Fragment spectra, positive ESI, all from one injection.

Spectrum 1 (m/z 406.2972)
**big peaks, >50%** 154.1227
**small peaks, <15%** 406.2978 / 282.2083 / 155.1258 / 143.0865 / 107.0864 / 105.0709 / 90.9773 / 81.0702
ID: Not annotated. Elutes at 269 s.

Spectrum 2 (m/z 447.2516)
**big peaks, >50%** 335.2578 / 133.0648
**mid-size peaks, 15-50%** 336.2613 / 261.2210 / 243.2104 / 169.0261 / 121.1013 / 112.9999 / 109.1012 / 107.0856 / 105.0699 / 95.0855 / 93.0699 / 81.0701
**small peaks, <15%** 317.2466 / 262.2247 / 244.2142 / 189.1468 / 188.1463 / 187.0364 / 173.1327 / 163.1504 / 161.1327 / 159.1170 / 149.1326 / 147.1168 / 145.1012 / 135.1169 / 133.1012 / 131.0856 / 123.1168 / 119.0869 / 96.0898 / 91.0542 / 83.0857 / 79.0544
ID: Ion C22H40O7P+, likely [M+H]+ of C22H39O7P; structure open. Class: Glycerophospholipids. Confidence 0.98. Elutes at 269 s.
Annotated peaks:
335.2578: C21H35O3+
317.2466: C21H33O2+
261.2210: C18H29O+
243.2104: C18H27+
187.0364: C4H12O6P+
173.1327: C13H17+
169.0261: C4H10O5P+
161.1327: C12H17+
159.1170: C12H15+
149.1326: C11H17+
147.1168: C11H15+
145.1012: C11H13+
135.1169: C10H15+
133.1012: C10H13+
133.0648: C9H9O+
131.0856: C10H11+
123.1168: C9H15+
121.1013: C9H13+
112.9999: CH6O4P+
109.1012: C8H13+
107.0856: C8H11+
105.0699: C8H9+
95.0855: C7H11+
93.0699: C7H9+
91.0542: C7H7+
83.0857: C6H11+
81.0701: C6H9+
79.0544: C6H7+
Candidates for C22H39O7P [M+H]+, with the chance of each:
CCC=CCC=CCC=CCCCCCCCC(=O)OCC(O)COP(=O)(O)OC (in silico) (11%)
CCC=CCC=CCC=CCCCCCCCC(=O)OC(CO)COP(=O)(O)OC (in silico) (4%)
not listed (85%)

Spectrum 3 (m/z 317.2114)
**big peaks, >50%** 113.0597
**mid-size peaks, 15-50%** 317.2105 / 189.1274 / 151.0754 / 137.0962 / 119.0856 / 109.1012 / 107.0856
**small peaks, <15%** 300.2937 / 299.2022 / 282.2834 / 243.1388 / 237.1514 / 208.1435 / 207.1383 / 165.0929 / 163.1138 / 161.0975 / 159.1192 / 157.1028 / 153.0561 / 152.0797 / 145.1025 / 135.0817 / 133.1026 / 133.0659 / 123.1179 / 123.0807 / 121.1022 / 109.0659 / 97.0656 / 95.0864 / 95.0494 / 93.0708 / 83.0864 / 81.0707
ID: Ion formula C20H29O3+; adduct and structure open. Confidence 1.00. Elutes at 274 s.
Annotated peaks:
317.2105: C20H29O3+ (precursor)
299.2022: C20H27O2+ (H2O lost)
207.1383: C13H19O2+
189.1274: C13H17O+
151.0754: C9H11O2+
137.0962: C9H13O+
123.0807: C8H11O+
119.0856: C9H11+
113.0597: C6H9O2+
109.1012: C8H13+
107.0856: C8H11+
95.0864: C7H11+
95.0494: C6H7O+
93.0708: C7H9+
83.0864: C6H11+
81.0707: C6H9+

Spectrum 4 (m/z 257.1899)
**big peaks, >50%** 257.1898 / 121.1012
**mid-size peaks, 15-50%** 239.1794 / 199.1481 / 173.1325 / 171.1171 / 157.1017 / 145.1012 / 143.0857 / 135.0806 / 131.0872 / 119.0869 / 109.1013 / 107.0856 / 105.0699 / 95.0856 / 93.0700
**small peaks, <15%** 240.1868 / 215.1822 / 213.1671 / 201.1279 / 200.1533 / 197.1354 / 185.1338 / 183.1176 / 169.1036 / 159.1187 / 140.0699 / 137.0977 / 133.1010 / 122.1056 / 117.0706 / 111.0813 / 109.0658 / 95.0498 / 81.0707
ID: Ion formula C18H25O+; adduct and structure open. Class: Prenol lipids. Confidence 1.00. Elutes at 281 s.
Annotated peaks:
257.1898: C18H25O+ (precursor)
239.1794: C18H23+ (H2O lost)
201.1279: C14H17O+ (C4H8 lost)
199.1481: C15H19+ (C3H6O lost)
183.1176: C14H15+ (C4H10O lost)
173.1325: C13H17+ (C5H8O lost)
171.1171: C13H15+ (C5H10O lost)
157.1017: C12H13+
145.1012: C11H13+
143.0857: C11H11+
135.0806: C9H11O+
133.1010: C10H13+
121.1012: C9H13+
117.0706: C9H9+
111.0813: C7H11O+
109.1013: C8H13+
109.0658: C7H9O+
107.0856: C8H11+
105.0699: C8H9+
95.0856: C7H11+
95.0498: C6H7O+
93.0700: C7H9+
81.0707: C6H9+

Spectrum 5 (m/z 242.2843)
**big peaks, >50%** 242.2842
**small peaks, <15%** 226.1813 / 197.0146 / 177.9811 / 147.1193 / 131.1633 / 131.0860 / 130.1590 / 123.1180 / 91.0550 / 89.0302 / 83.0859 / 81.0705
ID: Ion formula C16H36N+; adduct and structure open. Class: Organonitrogen compounds. Confidence 1.00. Elutes at 282 s.
Annotated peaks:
242.2842: C16H36N+ (precursor)
130.1590: C8H20N+
83.0859: C6H11+

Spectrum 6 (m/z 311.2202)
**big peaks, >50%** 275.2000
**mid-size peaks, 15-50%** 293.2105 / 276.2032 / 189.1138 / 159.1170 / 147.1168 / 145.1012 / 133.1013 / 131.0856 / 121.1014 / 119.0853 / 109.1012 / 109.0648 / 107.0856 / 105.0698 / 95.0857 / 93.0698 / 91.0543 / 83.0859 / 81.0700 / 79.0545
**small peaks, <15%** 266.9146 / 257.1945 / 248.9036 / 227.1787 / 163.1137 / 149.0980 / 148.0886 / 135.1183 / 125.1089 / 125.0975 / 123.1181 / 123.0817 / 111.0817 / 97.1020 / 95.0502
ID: Ion formula C18H31O4+; adduct and structure open. Class: Fatty Acyls. Confidence 1.00. Elutes at 283 s.
Annotated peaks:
293.2105: C18H29O3+ (H2O lost)
275.2000: C18H27O2+ (2 H2O lost)
227.1787: C17H23+ (CH8O4 lost)
159.1170: C12H15+
148.0886: C10H12O+•
147.1168: C11H15+
145.1012: C11H13+
133.1013: C10H13+
131.0856: C10H11+
121.1014: C9H13+
119.0853: C9H11+
109.1012: C8H13+
109.0648: C7H9O+
107.0856: C8H11+
105.0698: C8H9+
97.1020: C7H13+
95.0857: C7H11+
93.0698: C7H9+
91.0543: C7H7+
83.0859: C6H11+
81.0700: C6H9+
79.0545: C6H7+

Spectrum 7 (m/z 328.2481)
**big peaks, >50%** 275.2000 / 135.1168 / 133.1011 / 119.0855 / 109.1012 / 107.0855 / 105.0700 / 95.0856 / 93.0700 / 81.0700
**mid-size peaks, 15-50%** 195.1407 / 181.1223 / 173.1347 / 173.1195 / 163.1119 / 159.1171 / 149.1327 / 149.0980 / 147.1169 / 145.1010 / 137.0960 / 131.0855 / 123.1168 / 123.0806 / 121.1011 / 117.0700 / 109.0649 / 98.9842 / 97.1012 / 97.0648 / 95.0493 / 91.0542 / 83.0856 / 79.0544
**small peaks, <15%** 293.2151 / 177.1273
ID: Ion formula C18H34NO4+; adduct and structure open. Confidence 1.00. Elutes at 284 s.
Annotated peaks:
275.2000: C18H27O2+ (2 H2O + NH3 lost)
181.1223: C11H17O2+
177.1273: C12H17O+
173.1195: C12H15N+•
163.1119: C11H15O+
159.1171: C12H15+
149.1327: C11H17+
147.1169: C11H15+
145.1010: C11H13+
137.0960: C9H13O+
135.1168: C10H15+
133.1011: C10H13+
131.0855: C10H11+
123.1168: C9H15+
123.0806: C8H11O+
121.1011: C9H13+
119.0855: C9H11+
117.0700: C9H9+
109.1012: C8H13+
109.0649: C7H9O+
107.0855: C8H11+
105.0700: C8H9+
97.1012: C7H13+
97.0648: C6H9O+
95.0856: C7H11+
95.0493: C6H7O+
93.0700: C7H9+
91.0542: C7H7+
83.0856: C6H11+
81.0700: C6H9+
79.0544: C6H7+

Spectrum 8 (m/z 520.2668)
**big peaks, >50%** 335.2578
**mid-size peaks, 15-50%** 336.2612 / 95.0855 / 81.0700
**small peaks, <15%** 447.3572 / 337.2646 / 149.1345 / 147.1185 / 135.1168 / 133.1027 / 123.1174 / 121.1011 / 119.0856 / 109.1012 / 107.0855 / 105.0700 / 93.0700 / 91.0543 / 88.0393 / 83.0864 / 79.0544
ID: Ion formula C24H43NO9P+; adduct and structure open. Class: Glycerophospholipids. Confidence 0.99. Elutes at 285 s.
Annotated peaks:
335.2578: C21H35O3+
135.1168: C10H15+
121.1011: C9H13+
109.1012: C8H13+
107.0855: C8H11+
95.0855: C7H11+
93.0700: C7H9+
88.0393: C3H6NO2+
81.0700: C6H9+
79.0544: C6H7+

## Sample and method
Organism: Zea mays with Bacillus subtilis
Instrument: Q-Exactive
Preparation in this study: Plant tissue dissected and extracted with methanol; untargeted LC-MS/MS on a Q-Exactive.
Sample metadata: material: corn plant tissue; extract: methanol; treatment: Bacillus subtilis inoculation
Project: Corn-Bacillus Interaction V
MassIVE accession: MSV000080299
